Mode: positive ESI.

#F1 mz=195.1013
[93.070,0.134 = C7H9+ | 107.086,0.075 = C8H11+ | 115.054,0.071 = C9H7+ | 117.070,1.000 = C9H9+ | 119.086,0.128 = C9H11+ | 135.080,0.519 = C9H11O+ | 145.065,0.444 = C10H9O+ | 149.096,0.228 = C10H13O+ | 177.091,0.272 = C11H13O2+ | 195.101,0.084 = C11H15O3+ (precursor)]
Best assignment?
Ion formula C11H15O3+; adduct and structure open. (p = 1.00). RT = 208 s

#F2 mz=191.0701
[79.055,0.033 = C6H7+ | 91.055,0.029 = C7H7+ | 95.049,0.039 = C6H7O+ | 103.055,0.061 = C8H7+ | 119.086,0.070 = C9H11+ | 131.049,0.192 = C9H7O+ | 132.057,0.029 | 149.060,0.024 = C9H9O2+ | 159.044,1.000 = C10H7O2+ | 191.070,0.750 = C11H11O3+ (precursor)]
What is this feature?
Level 3: related to the [M+H-H2O]+ ion of Sinapyl alcohol, COc1cc(C=CCO)cc(OC)c1O, with -H2 (-2.0157 Da). Ion formula C11H11O3+. Treat the relationship as a lead only. RT = 187 s

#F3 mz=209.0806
[91.055,0.055 = C7H7+ | 93.070,0.167 = C7H9+ | 121.065,0.128 = C8H9O+ | 131.049,0.032 | 149.059,1.000 = C9H9O2+ | 159.044,0.137 = C10H7O2+ | 177.054,0.715 = C10H9O3+ | 191.070,0.280 = C11H11O3+]
Which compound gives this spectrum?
Ion formula C11H13O4+; adduct and structure open. (p = 1.00). RT = 202 s

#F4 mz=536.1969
[85.029,0.638 = C4H5O2+ | 87.008,0.284 = C3H3O3+ | 91.055,0.310 = C7H7+ | 97.029,0.589 = C5H5O2+ | 99.045,0.161 = C5H7O2+ | 105.019,0.628 = C3H5O4+ | 109.029,0.345 = C6H5O2+ | 127.039,1.000 = C6H7O3+ | 145.049,0.324 = C6H9O4+ | 231.049,0.387 = C9H11O7+]
What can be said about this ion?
Likely formula C22H30O14 ([M+NH4]+, ion C22H34NO14+). Class: Organooxygen compounds. (p = 0.99). RT = 185 s

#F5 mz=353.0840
[130.050,0.118 | 155.031,0.531 = C5H8NaO4+ | 191.070,0.156 = C11H11O3+ | 195.065,0.234 = C10H11O4+ | 214.131,0.129 | 221.042,0.787 = C9H10NaO5+ | 231.138,0.079 | 232.141,0.190 | 272.064,0.148 | 353.084,1.000 = C14H18NaO9+ (precursor)]
What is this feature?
Likely formula C14H18O9 ([M+Na]+, ion C14H18NaO9+). (p = 0.97). RT = 176 s

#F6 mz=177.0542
[91.055,0.131 = C7H7+ | 93.070,0.344 = C7H9+ | 95.050,0.060 = C6H7O+ | 105.070,0.074 = C8H9+ | 121.065,0.272 = C8H9O+ | 128.951,0.184 | 131.049,0.113 = C9H7O+ | 135.945,0.064 | 149.060,1.000 = C9H9O2+ | 177.054,0.449 = C10H9O3+ (precursor)]
What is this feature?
Ion formula C10H9O3+; adduct and structure open. Class: Benzofurans. (p = 1.00). RT = 166 s

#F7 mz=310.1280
[87.045,0.371 = C4H7O2+ | 150.055,0.048 = C8H8NO2+ | 174.055,0.050 = C10H8NO2+ | 192.065,0.280 = C10H10NO3+ | 206.081,0.204 = C11H12NO3+ | 224.092,0.465 = C11H14NO4+ | 269.040,0.036 | 278.102,0.080 = C14H16NO5+ | 292.118,0.137 = C15H18NO5+ | 310.128,1.000 = C15H20NO6+ (precursor)]
What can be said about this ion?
Ion formula C15H20NO6+; adduct and structure open. (p = 0.99). RT = 194 s

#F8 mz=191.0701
[79.055,0.034 = C6H7+ | 91.055,0.027 = C7H7+ | 95.049,0.040 = C6H7O+ | 103.055,0.061 = C8H7+ | 119.086,0.067 = C9H11+ | 131.049,0.196 = C9H7O+ | 132.057,0.028 | 135.080,0.027 = C9H11O+ | 159.044,1.000 = C10H7O2+ | 191.070,0.714 = C11H11O3+ (precursor)]
Which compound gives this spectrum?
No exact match. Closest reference: Sinapyl alcohol, COc1cc(C=CCO)cc(OC)c1O ([M+H-H2O]+ 193.0859), shifted by -2.0157 (-H2). Ion formula C11H11O3+. The scaffold is a hypothesis. RT = 181 s

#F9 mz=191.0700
[77.039,0.028 | 91.055,0.026 | 103.054,0.070 = C8H7+ | 119.086,0.072 = C9H11+ | 131.049,0.256 = C9H7O+ | 132.057,0.029 | 135.080,0.030 | 159.044,1.000 = C10H7O2+ | 163.075,0.031 | 191.070,0.709 = C11H11O3+ (precursor)]
Identity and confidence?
Ion formula C11H11O3+; adduct and structure open. (p = 1.00). RT = 200 s

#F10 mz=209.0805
[93.070,0.073 = C7H9+ | 121.065,0.227 = C8H9O+ | 131.049,0.235 = C9H7O+ | 135.044,0.190 = C8H7O2+ | 149.060,0.837 = C9H9O2+ | 159.044,0.224 = C10H7O2+ | 177.054,1.000 = C10H9O3+ | 191.070,0.267 = C11H11O3+ | 195.065,0.475 = C10H11O4+ | 209.081,0.330 = C11H13O4+ (precursor)]
Best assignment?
Ion formula C11H13O4+; adduct and structure open. May be an in-source fragment. (p = 1.00). RT = 167 s

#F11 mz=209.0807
[93.070,0.124 = C7H9+ | 121.065,0.230 = C8H9O+ | 131.049,0.162 = C9H7O+ | 135.044,0.135 = C8H7O2+ | 149.060,1.000 = C9H9O2+ | 159.044,0.142 = C10H7O2+ | 177.054,0.954 = C10H9O3+ | 191.070,0.185 = C11H11O3+ | 195.065,0.319 = C10H11O4+ | 209.081,0.165 = C11H13O4+ (precursor)]
Identity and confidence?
Ion formula C11H13O4+; adduct and structure open. (p = 1.00). RT = 180 s

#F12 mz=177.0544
[77.039,0.025 | 91.055,0.125 = C7H7+ | 93.070,0.362 = C7H9+ | 95.050,0.037 | 103.054,0.026 | 105.070,0.021 | 121.065,0.210 = C8H9O+ | 149.060,1.000 = C9H9O2+ | 177.054,0.262 = C10H9O3+ (precursor)]
What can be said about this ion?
Ion formula C10H9O3+; adduct and structure open. Class: Benzofurans. (p = 1.00). RT = 204 s

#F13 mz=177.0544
[77.039,0.033 | 91.055,0.126 = C7H7+ | 93.070,0.366 = C7H9+ | 95.049,0.035 | 103.054,0.022 | 105.070,0.020 | 121.065,0.213 = C8H9O+ | 149.059,1.000 = C9H9O2+ | 177.054,0.238 = C10H9O3+ (precursor)]
Which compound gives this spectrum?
Ion formula C10H9O3+; adduct and structure open. Class: Benzofurans. (p = 1.00). RT = 198 s

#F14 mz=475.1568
[199.036,0.289 = C10H8NaO3+ | 203.068,0.039 | 213.052,0.051 = C11H10NaO3+ | 231.062,1.000 = C11H12NaO4+ | 249.073,0.295 = C11H14NaO5+]
Annotation?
Ion formula C22H28NaO10+; adduct and structure open. Class: Prenol lipids. (p = 0.98). RT = 199 s.
Candidates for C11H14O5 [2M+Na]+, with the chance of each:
  0.30 Genipin, COC(=O)C1=COC(O)C2C(CO)=CCC12
  0.70 not listed

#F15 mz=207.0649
[91.055,0.118 = C7H7+ | 119.049,0.140 = C8H7O+ | 147.044,1.000 = C9H7O2+ | 165.054,0.213 = C9H9O3+ | 175.039,0.673 = C10H7O3+ | 179.070,0.027 | 193.049,0.555 = C10H9O4+ | 207.065,0.168 = C11H11O4+ (precursor)]
What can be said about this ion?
Ion formula C11H11O4+; adduct and structure open. (p = 1.00). RT = 209 s

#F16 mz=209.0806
[91.055,0.056 = C7H7+ | 93.070,0.177 = C7H9+ | 95.049,0.022 | 121.065,0.137 = C8H9O+ | 131.049,0.030 | 149.059,1.000 = C9H9O2+ | 159.044,0.126 = C10H7O2+ | 177.054,0.689 = C10H9O3+ | 191.070,0.265 = C11H11O3+]
Which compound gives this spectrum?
Ion formula C11H13O4+; adduct and structure open. (p = 1.00). RT = 208 s

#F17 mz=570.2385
[85.029,0.059 = C4H5O2+ | 105.070,0.123 = C8H9+ | 125.060,0.080 = C7H9O2+ | 133.065,0.060 = C9H9O+ | 151.075,0.043 = C9H11O2+ | 165.091,0.376 = C10H13O2+ | 179.070,0.033 | 193.086,0.174 = C11H13O3+ | 197.081,0.040 | 211.096,1.000 = C11H15O4+]
What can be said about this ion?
Likely formula C23H36O15 ([M+NH4]+, ion C23H40NO15+). Class: Prenol lipids. (p = 0.99). RT = 185 s

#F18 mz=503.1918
[85.029,0.143 = C4H5O2+ | 137.060,1.000 = C8H9O2+ | 161.060,0.234 = C10H9O2+ | 175.075,0.633 = C11H11O2+ | 230.125,0.159 | 232.141,0.174 | 251.107,0.181 = C17H15O2+ | 279.103,0.184 = C18H15O3+ | 291.102,0.163 = C19H15O3+ | 311.128,0.312 = C19H19O4+]
What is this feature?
Ion formula C26H31O10+; adduct and structure open. (p = 1.00). RT = 212 s

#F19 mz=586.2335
[85.029,0.021 | 149.060,0.085 = C9H9O2+ | 177.055,0.281 = C10H9O3+ | 191.070,0.135 = C11H11O3+ | 195.065,0.178 = C10H11O4+ | 209.081,1.000 = C11H13O4+]
Identity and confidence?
Likely formula C23H36O16 ([M+NH4]+, ion C23H40NO16+). Class: Prenol lipids. (p = 0.99). RT = 172 s.
Candidates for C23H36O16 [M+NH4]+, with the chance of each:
  0.12 COC(=O)C1=COC(OC2OC(COC3OC(CO)C(O)C(O)C3O)C(O)C(O)C2O)C2C(C)(O)CCC12O
  0.06 COC(=O)C1=COC(OC2OC(COC3OC(CO)C(O)C(O)C3O)C(O)C(O)C2O)C2C(C)C(O)CC12O
  0.82 not listed

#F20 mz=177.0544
[91.055,0.151 = C7H7+ | 93.070,0.379 = C7H9+ | 95.049,0.046 = C6H7O+ | 105.070,0.043 = C8H9+ | 117.070,0.201 | 121.065,0.216 = C8H9O+ | 135.080,0.069 | 145.065,0.050 | 149.059,1.000 = C9H9O2+ | 177.054,0.272 = C10H9O3+ (precursor)]
What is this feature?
Ion formula C10H9O3+; adduct and structure open. Class: Benzofurans. (p = 1.00). RT = 210 s

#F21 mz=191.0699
[77.039,0.025 | 91.055,0.020 | 103.054,0.095 = C8H7+ | 119.086,0.049 = C9H11+ | 131.049,0.213 = C9H7O+ | 159.044,1.000 = C10H7O2+ | 191.070,0.721 = C11H11O3+ (precursor)]
Identity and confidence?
Ion formula C11H11O3+; adduct and structure open. (p = 1.00). RT = 169 s

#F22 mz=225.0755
[123.044,0.172 = C7H7O2+ | 137.060,0.110 = C8H9O2+ | 147.044,0.266 = C9H7O2+ | 151.039,0.182 = C8H7O3+ | 165.054,0.436 = C9H9O3+ | 175.039,0.218 = C10H7O3+ | 193.049,1.000 = C10H9O4+ | 207.065,0.659 = C11H11O4+ | 211.060,0.134 = C10H11O5+ | 225.075,0.708 = C11H13O5+ (precursor)]
What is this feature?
Ion formula C11H13O5+; adduct and structure open. (p = 1.00). RT = 178 s

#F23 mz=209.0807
[93.070,0.159 = C7H9+ | 121.065,0.179 = C8H9O+ | 131.049,0.084 = C9H7O+ | 135.044,0.056 = C8H7O2+ | 149.060,1.000 = C9H9O2+ | 159.044,0.133 = C10H7O2+ | 177.054,0.811 = C10H9O3+ | 191.070,0.232 = C11H11O3+ | 195.065,0.157 = C10H11O4+ | 209.081,0.078 = C11H13O4+ (precursor)]
Identity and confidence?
Ion formula C11H13O4+; adduct and structure open. (p = 1.00). RT = 186 s

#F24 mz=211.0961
[79.055,0.169 = C6H7+ | 81.070,0.104 | 105.070,1.000 = C8H9+ | 107.049,0.096 = C7H7O+ | 125.060,0.260 = C7H9O2+ | 133.065,0.522 = C9H9O+ | 151.075,0.481 = C9H11O2+ | 165.091,0.488 = C10H13O2+ | 193.086,0.066 = C11H13O3+ | 211.096,0.077 = C11H15O4+ (precursor)]
Which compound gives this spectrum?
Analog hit: 1-acetyl-2,4-dimethoxybenzene | COc1ccc(C(C)=O)c(OC)c1 | [M+H]+ | delta +30.0106 | +CH2O. Likely C11H14O4, observed as [M+H]+. The link is tentative. RT = 192 s

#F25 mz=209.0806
[121.065,0.238 = C8H9O+ | 131.049,0.251 = C9H7O+ | 134.036,0.059 | 135.044,0.211 = C8H7O2+ | 149.060,0.782 = C9H9O2+ | 159.044,0.131 = C10H7O2+ | 177.054,1.000 = C10H9O3+ | 191.070,0.100 = C11H11O3+ | 195.065,0.519 = C10H11O4+ | 209.081,0.251 = C11H13O4+ (precursor)]
Identity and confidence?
Ion formula C11H13O4+; adduct and structure open. May be an in-source fragment. (p = 1.00). RT = 173 s

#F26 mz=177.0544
[91.055,0.129 = C7H7+ | 93.070,0.394 = C7H9+ | 95.049,0.056 = C6H7O+ | 103.054,0.028 | 105.070,0.038 | 121.065,0.219 = C8H9O+ | 128.951,0.084 | 135.945,0.031 | 149.060,1.000 = C9H9O2+ | 177.054,0.302 = C10H9O3+ (precursor)]
Best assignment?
Ion formula C10H9O3+; adduct and structure open. Class: Benzofurans. (p = 1.00). RT = 189 s

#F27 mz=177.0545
[91.055,0.137 = C7H7+ | 93.070,0.387 = C7H9+ | 95.050,0.059 = C6H7O+ | 105.070,0.058 = C8H9+ | 121.065,0.228 = C8H9O+ | 121.101,0.039 | 128.951,0.130 | 135.945,0.057 | 149.060,1.000 = C9H9O2+ | 177.054,0.348 = C10H9O3+ (precursor)]
Identity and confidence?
Ion formula C10H9O3+; adduct and structure open. Class: Benzofurans. (p = 1.00). RT = 183 s

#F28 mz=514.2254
[97.029,0.047 = C5H5O2+ | 185.132,0.089 = C14H17+ | 198.104,0.107 = C14H14O+• | 201.127,0.081 = C14H17O+ | 213.127,1.000 = C15H17O+ | 231.138,0.587 = C15H19O2+ | 249.148,0.653 = C15H21O3+ | 276.122,0.050 | 277.130,0.156 = C15H19NO4+• | 308.149,0.110 = C16H22NO5+]
What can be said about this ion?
Ion formula C22H37NNaO11+; adduct and structure open. Another ion of the same compound would help confirm this. (p = 0.96). RT = 211 s

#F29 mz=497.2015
[145.101,0.173 = C11H13+ | 173.096,0.156 = C12H13O+ | 173.132,0.182 = C13H17+ | 187.148,0.233 = C14H19+ | 201.127,0.824 = C14H17O+ | 213.127,0.604 = C15H17O+ | 215.143,1.000 = C15H19O+ | 231.138,0.529 = C15H19O2+ | 249.148,0.414 = C15H21O3+ | 273.071,0.483]
What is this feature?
Ion formula C24H33O11+; adduct and structure open. (p = 0.92). RT = 210 s

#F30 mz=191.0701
[77.039,0.029 | 91.055,0.028 | 95.050,0.025 | 103.054,0.070 = C8H7+ | 119.086,0.071 = C9H11+ | 131.049,0.268 = C9H7O+ | 132.057,0.029 | 135.080,0.026 | 159.044,1.000 = C10H7O2+ | 191.070,0.753 = C11H11O3+ (precursor)]
Annotation?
Ion formula C11H11O3+; adduct and structure open. (p = 1.00). RT = 206 s

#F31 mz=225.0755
[123.044,0.213 = C7H7O2+ | 137.060,0.105 = C8H9O2+ | 147.044,0.260 = C9H7O2+ | 151.039,0.195 = C8H7O3+ | 165.055,0.466 = C9H9O3+ | 175.039,0.222 = C10H7O3+ | 193.049,1.000 = C10H9O4+ | 207.065,0.652 = C11H11O4+ | 211.060,0.132 = C10H11O5+ | 225.075,0.722 = C11H13O5+ (precursor)]
Which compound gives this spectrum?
Likely formula C11H12O5 ([M+H]+, ion C11H13O5+). (p = 0.85). RT = 184 s.
Candidates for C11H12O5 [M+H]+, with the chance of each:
  0.07 COC1OC(=O)c2c(O)c(C)c(O)c(C)c21 (in silico)
  0.06 COC(=O)C1=COC2OCC34OC3CC1C24
  0.04 COC(=O)c1c(C)cc(=O)c(O)c(O)c1C
  0.83 not listed

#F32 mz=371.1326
[81.034,0.071 | 130.050,0.064 | 131.050,0.073 = C9H7O+ | 133.065,0.140 = C9H9O+ | 149.060,0.316 = C9H9O2+ | 159.044,0.312 = C10H7O2+ | 177.054,0.893 = C10H9O3+ | 191.070,1.000 = C11H11O3+ | 195.065,0.947 = C10H11O4+ | 209.081,0.316 = C11H13O4+]
Which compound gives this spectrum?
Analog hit: Dehydrologanin | COC(=O)C1=COC(OC2OC(CO)C(O)C(O)C2O)C2C(C)C(=O)CC12 | [M+H]+ | delta -18.0106 | -H2O. Ion formula C17H23O9+. The formula is firmer than the structure. RT = 165 s

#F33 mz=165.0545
[79.055,0.081 = C6H7+ | 81.070,1.000 = C6H9+ | 91.055,0.095 = C7H7+ | 95.050,0.030 | 105.070,0.032 | 109.065,0.335 = C7H9O+ | 121.065,0.125 = C8H9O+ | 137.060,0.772 = C8H9O2+ | 147.044,0.038 | 165.055,0.900 = C9H9O3+ (precursor)]
Identity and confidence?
Ion formula C9H9O3+; adduct and structure open. May be an in-source fragment. (p = 1.00). RT = 176 s

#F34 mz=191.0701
[79.055,0.038 = C6H7+ | 91.055,0.033 = C7H7+ | 95.050,0.050 = C6H7O+ | 103.055,0.087 = C8H7+ | 119.086,0.076 = C9H11+ | 131.049,0.239 = C9H7O+ | 135.080,0.073 = C9H11O+ | 159.044,1.000 = C10H7O2+ | 163.075,0.064 = C10H11O2+ | 191.070,0.732 = C11H11O3+ (precursor)]
What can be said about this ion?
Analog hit: Sinapyl alcohol | COc1cc(C=CCO)cc(OC)c1O | [M+H-H2O]+ | delta -2.0157 | -H2. Ion formula C11H11O3+. The formula is firmer than the structure. RT = 175 s

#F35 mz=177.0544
[91.055,0.119 = C7H7+ | 93.070,0.307 = C7H9+ | 105.070,0.082 = C8H9+ | 121.065,0.325 = C8H9O+ | 128.951,0.135 | 131.049,0.219 = C9H7O+ | 135.044,0.091 = C8H7O2+ | 149.060,1.000 = C9H9O2+ | 159.044,0.074 = C10H7O2+ | 177.054,0.552 = C10H9O3+ (precursor)]
Best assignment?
Ion formula C10H9O3+; adduct and structure open. Class: Benzofurans. (p = 1.00). RT = 172 s

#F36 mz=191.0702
[79.055,0.029 = C6H7+ | 91.055,0.028 = C7H7+ | 95.050,0.042 = C6H7O+ | 103.054,0.064 = C8H7+ | 119.086,0.069 = C9H11+ | 131.049,0.196 = C9H7O+ | 132.057,0.029 | 135.080,0.028 = C9H11O+ | 159.044,1.000 = C10H7O2+ | 191.070,0.724 = C11H11O3+ (precursor)]
What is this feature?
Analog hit: Sinapyl alcohol | COc1cc(C=CCO)cc(OC)c1O | [M+H-H2O]+ | delta -2.0157 | -H2. That gives C11H11O3+. The formula is firmer than the structure. RT = 194 s

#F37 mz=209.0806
[91.055,0.057 = C7H7+ | 93.070,0.174 = C7H9+ | 121.065,0.128 = C8H9O+ | 131.049,0.031 | 149.059,1.000 = C9H9O2+ | 159.044,0.133 = C10H7O2+ | 177.054,0.686 = C10H9O3+ | 191.070,0.270 = C11H11O3+]
What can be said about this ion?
Ion formula C11H13O4+; adduct and structure open. (p = 1.00). RT = 197 s

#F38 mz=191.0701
[77.039,0.026 | 91.055,0.032 | 95.049,0.029 | 103.054,0.065 = C8H7+ | 119.086,0.070 = C9H11+ | 131.049,0.233 = C9H7O+ | 132.057,0.030 | 135.080,0.028 | 159.044,1.000 = C10H7O2+ | 191.070,0.728 = C11H11O3+ (precursor)]
What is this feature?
Ion formula C11H11O3+; adduct and structure open. (p = 1.00). RT = 211 s

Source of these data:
Species: Stachytarpheta cayennensis
Instrument: Q Exactive
Material: plant
Method: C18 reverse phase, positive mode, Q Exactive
Latitude and longitude as deposited: 21.64 N, 158.06 W
Extract: methanol-water (4:1)
Dataset: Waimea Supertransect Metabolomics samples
